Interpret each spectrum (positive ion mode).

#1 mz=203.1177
strong (>30%): 144.0811 [C10H10N+ from *CCc1c[nH]c2ccccc12]
medium (5-30%): 117.0699 [C9H9+ (loss of C3H6N2O)] 143.0736 [C10H9N+•] 145.0841
Assignment: [M+H]+ of N-Acetyltryptamine (C12H14N2O); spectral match. CC(=O)NCCc1c[nH]c2ccccc12. Eluted at 4.2 min.

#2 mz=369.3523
strong (>30%): 95.0863 [C7H11+] 109.1021 [C8H13+] 133.1008 [C10H13+] 135.1178 [C10H15+] 147.1175 [C11H15+] 161.1326 [C12H17+]
medium (5-30%): 105.0703 [C8H9+] 119.0862 [C9H11+] 121.1017 [C9H13+] 123.1172 [C9H15+] 149.1340 175.1482 [C13H19+ (loss of C14H26)] 215.1800 [C16H23+ (loss of C11H22)] 369.3504 [C27H45+ (precursor)]
Assignment: Composition C27H45+; not identified further. Eluted at 10.7 min.

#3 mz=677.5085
strong (>30%): 677.5091 [C37H70N2NaO7+ (precursor)]
medium (5-30%): 435.2833 [C22H40N2NaO5+] 590.4772 659.4960 [C37H68N2NaO6+ (loss of H2O)]
weak (<5%): 110.0220 [C3H5NNaO2+] 128.0311 [C3H7NNaO3+] 348.2645 373.2792 417.2715 436.2870 572.4711 [C36H62NO4+ (loss of CH8NNaO3)] 591.4822 660.5004 675.4901
Assignment: Ion C37H70N2NaO7+, likely [M+Na]+ of C37H70N2O7; structure open. Eluted at 10.5 min.
Ranked candidates for C37H70N2O7 [M+Na]+: CC(C)CCCCCCCCCCCC(=O)OC(CCCCCCCCCCCC(C)C)CC(=O)NCC(=O)NC(CO)C(=O)O 0.48; NAGlySer 15:0/17:0, CCCCCCCCCCCCCCC(=O)OC(CCCCCCCC)CCCCCCCC(=O)NCC(=O)NC(CO)C(=O)O 0.07; CCCC(C)CCCCCCCCCC(CC(=O)NCC(=O)NC(CO)C(=O)O)OC(=O)CCCCCCCCCCCC(C)C 0.05; not listed 0.40

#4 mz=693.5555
strong (>30%): 552.5384 [C35H70NO3+ (loss of C2H8NO4P)] 553.5376
medium (5-30%): 190.8996 266.2870 326.3078 554.5413
weak (<5%): 191.9005 264.2718 308.2961 [C20H38NO+] 327.3078 535.5262
Assignment: Lipid PE-Cer 35:0;O3 (C37H77N2O7P, [M+H]+); chains and positions are not fixed. Eluted at 9.7 min.

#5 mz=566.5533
strong (>30%): 264.2693 [C18H34N+]
medium (5-30%): 252.2692 [C17H34N+] 265.2722 282.2803 [C18H36NO+] 310.3130
weak (<5%): 283.2813 548.5378
Assignment: Lipid: Cer 18:1;O2/18:0 (C36H71NO3, [M+H]+). Eluted at 11.8 min.

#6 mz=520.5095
strong (>30%): 264.2688 [C18H34N+]
medium (5-30%): 252.2675 265.2709 282.2796 [C18H36NO+]
Assignment: [M+H-H2O]+ of Cer 18:1;O2/16:0, C34H67NO3 (rule-based lipid annotation). Eluted at 11.1 min.

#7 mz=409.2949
strong (>30%): 355.2644 [C24H35O2+ (loss of 3 H2O)] 356.2665
medium (5-30%): 107.0855 [C8H11+] 119.0857 [C9H11+] 133.1032 135.1176 [C10H15+] 159.1165 [C12H15+] 161.1330 [C12H17+] 189.1655 213.1614 245.1526 255.2128 257.2278 [C19H29+ (loss of C5H12O5)] 261.1894
Assignment: Composition C24H41O5+; not identified further. Eluted at 5.8 min.
Ranked candidates for C24H40O5 [M+H]+: Muricholic acid, CC(CCC(=O)O)C1CCC2C3C(O)C(O)C4CC(O)CCC4(C)C3CCC12C 0.11; cholic acid, CC(CCC(=O)O)C1CCC2C3C(O)CC4CC(O)CCC4(C)C3CC(O)C12C 0.08; 1,3,12-Trihydroxycholan-24-oic acid, CC(CCC(=O)O)C1CCC2C3CCC4CC(O)CC(O)C4(C)C3CC(O)C12C 0.05; 1beta,3alpha,7alpha-Trihydroxy-5beta-cholan-24-oic Acid, CC(CCC(=O)O)C1CCC2C3C(O)CC4CC(O)CC(O)C4(C)C3CCC12C 0.05; avicholic acid, CC(CCC(=O)O)C1C(O)CC2C3C(O)CC4CC(O)CCC4(C)C3CCC21C 0.03; not listed 0.68

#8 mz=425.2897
strong (>30%): 227.1795 [C17H23+ (loss of C7H18O6)] 353.2483 [C24H33O2+ (loss of H8O4)] 371.2581 [C24H35O3+ (loss of 3 H2O)]
medium (5-30%): 119.0866 [C9H11+] 121.1023 [C9H13+] 131.0860 [C10H11+] 133.1016 [C10H13+] 145.1004 157.0988 159.1174 [C12H15+] 228.1851 335.2385 [C24H31O+ (loss of H10O5)] 354.2523 372.2618
Assignment: Ion C24H41O6+, likely [M+H]+ of C24H40O6; structure open. Eluted at 4.9 min.
Ranked candidates for C24H40O6 [M+H]+: CC(CCC(=O)O)C1CCC2C3C(O)C(O)C4CC(O)CCC4(C)C3CC(O)C12C 0.17; CC(CCC(=O)O)C1(O)CCC2C3C(O)CC4CC(O)CCC4(C)C3CC(O)C21C 0.12; CC(CCC(=O)O)C1C(O)CC2C3C(O)CC4CC(O)CCC4(C)C3CC(O)C21C 0.08; 1beta-Hydroxycholic acid, CC(CCC(=O)O)C1CCC2C3C(O)CC4CC(O)CC(O)C4(C)C3CC(O)C12C 0.08; not listed 0.55

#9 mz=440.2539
strong (>30%): 147.0441 [C9H7O2+] 206.1179 [C12H16NO2+] 294.2179 [C16H28N3O2+ (loss of C9H6O2)]
medium (5-30%): 72.0821 107.0486 119.0496 [C8H7O+] 148.0479 205.1354 207.1214 223.1443 [C12H19N2O2+] 277.1915 [C16H25N2O2+ (loss of C9H9NO2)] 295.2210 440.2555 [C25H34N3O4+ (precursor)]
weak (<5%): 278.1937
Assignment: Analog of Dicoumaroyl Spermidine (O=C(C=Cc1ccc(O)cc1)NCCCCNCCCNC(=O)C=Cc1ccc(O)cc1); mass difference +2.0157, +H2. (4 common, 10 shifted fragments) Likely C25H33N3O4, observed as [M+H]+. Reads as two more hydrogens (a reduced form). Treat the relationship as a lead only. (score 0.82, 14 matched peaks). Eluted at 3.7 min.

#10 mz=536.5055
strong (>30%): 264.2681 [C18H34N+] 282.2806 [C18H36NO+]
medium (5-30%): 252.2709 265.2717 281.2979 283.2835 299.3054 318.7913 363.7904 381.7988 426.7999
weak (<5%): 300.3125 336.8060 363.1713
Assignment: Lipid: Cer 18:1;O2/16:1 (C34H65NO3, [M+H]+). Eluted at 10.7 min.

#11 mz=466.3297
strong (>30%): 294.3152 [C20H40N+ (loss of C3H9O6P)]
medium (5-30%): 155.0105 [C3H8O5P+] 295.3180 312.3253 313.3270 463.3045 464.3088
weak (<5%): 98.9856 448.3094
Assignment: Ion C23H49NO6P+, likely [M+H]+ of C23H48NO6P; structure open. Eluted at 7.6 min.
Ranked candidates for C23H48NO6P [M+H]+: CCCCCCCCC=CCCCCCCCCNCCOP(=O)(O)OCC(O)CO (in silico) 0.09; not listed 0.91

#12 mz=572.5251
strong (>30%): 264.2691 [C18H34N+] 282.2795 [C18H36NO+] 300.2911 [C18H38NO2+] 554.5117
medium (5-30%): 252.2696 [C17H34N+] 254.2839 [C17H36N+] 265.2617 272.2627 283.2833 301.2881 318.3017 [C18H40NO3+] 536.5035 [C34H66NO3+ (loss of 2 H2O)] 537.5050 555.5181
Assignment: Ion C34H70NO5+, likely [M+H]+ of C34H69NO5; structure open. Eluted at 10.3 min.

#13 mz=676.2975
strong (>30%): 120.0804 [C8H10N+] 207.1128 [C11H15N2O2+] 235.1081 [C12H15N2O3+] 249.1225 [C11H15N5O2+•] 277.1181 [C14H17N2O4+] 313.1535 346.1401 [C17H20N3O5+] 364.1524
medium (5-30%): 121.0835 166.0861 [C9H12NO2+] 208.1159 278.1195 365.1524 [C24H19N3O+•] 674.3475
Assignment: Ion C35H42N5O9+, likely [M+H]+ of C35H41N5O9; structure open. Eluted at 4.4 min.
Ranked candidates for C35H41N5O9 [M+H]+: NC(Cc1ccccc1)C(=O)NC(CCC(=O)O)C(=O)NC(CO)C(=O)NC(Cc1ccccc1)C(=O)NC(Cc1ccccc1)C(=O)O (in silico) 0.19; NC(CO)C(=O)NC(Cc1ccccc1)C(=O)NC(CCC(=O)O)C(=O)NC(Cc1ccccc1)C(=O)NC(Cc1ccccc1)C(=O)O (in silico) 0.03; not listed 0.78

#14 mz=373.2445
strong (>30%): 86.0973 [C5H12N+] 143.1189 [C7H15N2O+] 157.1338 [C8H17N2O+]
medium (5-30%): 84.0456 [C4H6NO+] 116.0723 132.1031 [C6H14NO2+] 136.0732 158.1345 185.1266 188.0713 [C11H10NO2+ (loss of C6H23N3O3)] 189.1216 196.1446 [C10H18N3O+ (loss of C7H15NO4)] 197.1288 [C10H17N2O2+ (loss of C7H16N2O3)] 312.1918 [C15H26N3O4+ (loss of C2H7NO)]
Assignment: Ion C17H33N4O5+, likely [M+H]+ of C17H32N4O5; structure open. Eluted at 3.6 min.

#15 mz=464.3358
strong (>30%): 339.2667 428.3179 [C27H42NO3+ (loss of 2 H2O)] 429.3190
medium (5-30%): 90.0546 [C3H8NO2+] 133.1002 135.1169 [C10H15+] 159.1187 172.0956 177.1266 201.1637 [C15H21+] 211.1499 215.1798 [C16H23+] 321.2561 410.3074 [C27H40NO2+ (loss of 3 H2O)]
Assignment: [M+H]+ of C27H45NO5: CC(CCC(=O)NCCC(=O)O)C1CCC2C3CCC4CC(O)CCC4(C)C3CC(O)C12C, or an isomer much like it. Eluted at 5.8 min.
Ranked candidates for C27H45NO5 [M+H]+: Sarcoursodeoxycholic acid, CC(CCC(=O)N(C)CC(=O)O)C1CCC2C3C(O)CC4CC(O)CCC4(C)C3CCC12C 0.09; CC(CCC(=O)N(C)CC(=O)O)C1CCC2C3CCC4CC(O)CCC4(C)C3CC(O)C12C 0.05; Ala-DCA, CC(NC(=O)CCC(C)C1CCC2C3CCC4CC(O)CCC4(C)C3CC(O)C12C)C(=O)O 0.05; CC(CCC(=O)NCCC(=O)O)C1CCC2C3CCC4CC(O)CCC4(C)C3CC(O)C12C 0.03; not listed 0.78

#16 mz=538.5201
strong (>30%): 264.2689 [C18H34N+]
medium (5-30%): 252.2689 [C17H34N+] 265.2726 282.2798 [C18H36NO+]
weak (<5%): 283.2820
Assignment: Head-group and chain ions give ceramide: Cer 18:1;O2/16:0, C34H67NO3, [M+H]+. Eluted at 11.1 min.

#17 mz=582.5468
strong (>30%): 236.2376 [C16H30N+] 252.2685 [C17H34N+] 264.2684 [C18H34N+] 282.2796 [C18H36NO+]
medium (5-30%): 115.9632 117.9616 224.2377 [C15H30N+] 265.2694 283.2803 296.2944 [C19H38NO+] 300.2898 [C18H38NO2+] 310.3127 546.5280 [C36H68NO2+ (loss of 2 H2O)] 566.5486
Assignment: Lipid Cer 36:1;O3 (C36H71NO4, [M+H]+); chains and positions are not fixed. Eluted at 11.3 min.

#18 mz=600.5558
strong (>30%): 264.2684 [C18H34N+] 282.2799 [C18H36NO+] 300.2892 [C18H38NO2+] 582.5451 [C36H72NO4+ (loss of H2O)]
medium (5-30%): 178.9990 194.9966 197.0107 213.0046 229.0013 265.2669 283.2850 564.5358 [C36H70NO3+ (loss of 2 H2O)] 565.5410 583.5466
Assignment: Ion C36H74NO5+, likely [M+H]+ of C36H73NO5; structure open. Eluted at 10.9 min.

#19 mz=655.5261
strong (>30%): 106.0500 [C3H8NO3+] 145.0612 [C5H9N2O3+] 251.2365 [C17H31O+] 280.2641 [C18H34NO+] 308.2592 [C19H34NO2+] 326.2688 [C19H36NO3+] 395.2896 [C22H39N2O4+] 413.3013 [C22H41N2O5+]
medium (5-30%): 135.1168 [C10H15+] 233.2256 281.2696 309.2609 396.2965 [C19H42NO7+] 637.5120
Assignment: Ion C37H71N2O7+, likely [M+H]+ of C37H70N2O7; structure open. Eluted at 10.5 min.
Ranked candidates for C37H70N2O7 [M+H]+: CC(C)CCCCCCCCCCCC(=O)OC(CCCCCCCCCCCC(C)C)CC(=O)NCC(=O)NC(CO)C(=O)O 0.49; NAGlySer 15:0/17:0, CCCCCCCCCCCCCCC(=O)OC(CCCCCCCC)CCCCCCCC(=O)NCC(=O)NC(CO)C(=O)O 0.05; not listed 0.46

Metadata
Organism: Acinonyx jubatus
Instrument: maXis
Sample metadata: treatment: original diet (Special Beef); health: healthy; method: C18 positive ESI maXis; material: feces
Dataset: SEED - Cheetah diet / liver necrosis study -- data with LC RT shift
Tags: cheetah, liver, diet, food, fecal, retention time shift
